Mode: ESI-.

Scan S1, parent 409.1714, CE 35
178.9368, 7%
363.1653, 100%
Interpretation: Ion formula C17H29O11-; adduct and structure open. Estimated probability 0.97. Elutes at 27.8 min.
Peak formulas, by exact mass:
- m/z 363.1653 C16H27O9- (CH2O2 lost)

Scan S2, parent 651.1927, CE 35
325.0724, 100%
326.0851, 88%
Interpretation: Ion formula C30H35O16-; adduct and structure open. Estimated probability 0.98. Elutes at 36.8 min.
Peak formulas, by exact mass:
- m/z 325.0724 C18H13O6-

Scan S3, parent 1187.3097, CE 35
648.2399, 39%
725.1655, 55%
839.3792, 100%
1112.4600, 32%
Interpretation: Ion formula C54H59O30-; adduct and structure open. Estimated probability 0.97. Elutes at 37.5 min.
Peak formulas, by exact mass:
- m/z 725.1655 C24H37O25-

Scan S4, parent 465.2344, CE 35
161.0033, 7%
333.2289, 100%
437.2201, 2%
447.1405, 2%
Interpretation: Ion formula C21H37O11-; adduct and structure open. Another ion of the same compound would help confirm this. Estimated probability 0.90. Elutes at 43.1 min.
Peak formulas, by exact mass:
- m/z 333.2289 C17H33O6-

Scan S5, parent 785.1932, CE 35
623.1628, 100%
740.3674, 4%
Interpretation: Ion formula C37H37O19-; adduct and structure open. Estimated probability 0.94. Elutes at 44.8 min.
Peak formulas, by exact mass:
- m/z 623.1628 C28H31O16-

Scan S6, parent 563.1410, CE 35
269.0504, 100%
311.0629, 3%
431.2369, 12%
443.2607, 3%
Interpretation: Ion formula C26H27O14-; adduct and structure open. Estimated probability 0.99. Elutes at 64.8 min.
Peak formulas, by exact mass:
- m/z 269.0504 C8H13O10-
Ranked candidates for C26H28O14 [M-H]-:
- Apiin, O=c1cc(-c2ccc(O)cc2)oc2cc(OC3OC(CO)C(O)C(O)C3OC3OCC(O)(CO)C3O)cc(O)c12: 0.13
- none of these: 0.87

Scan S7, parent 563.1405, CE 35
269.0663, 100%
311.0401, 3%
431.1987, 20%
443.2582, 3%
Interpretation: Ion formula C26H27O14-; adduct and structure open. Estimated probability 0.95. Elutes at 83.9 min.
Peak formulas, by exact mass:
- m/z 269.0663 C12H13O7-
Ranked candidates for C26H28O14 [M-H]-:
- Schaftoside, O=c1cc(-c2ccc(O)cc2)oc2c(C3OCC(O)C(O)C3O)c(O)c(C3OC(CO)C(O)C(O)C3O)c(O)c12: 0.26
- Apiin, O=c1cc(-c2ccc(O)cc2)oc2cc(OC3OC(CO)C(O)C(O)C3OC3OCC(O)(CO)C3O)cc(O)c12: 0.05
- none of these: 0.69

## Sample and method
Listed for the study as a whole: Petroselinum crispum, blank sample
Acquired on: LTQ-FT (Thermo Fisher Scientific)
This injection: organism: Petroselinum crispum; treatment: greenhouse grown, 15N labeled; tissue: shoot; cultivar: Paramount
Study: LC-MS analysis of parsley
Repository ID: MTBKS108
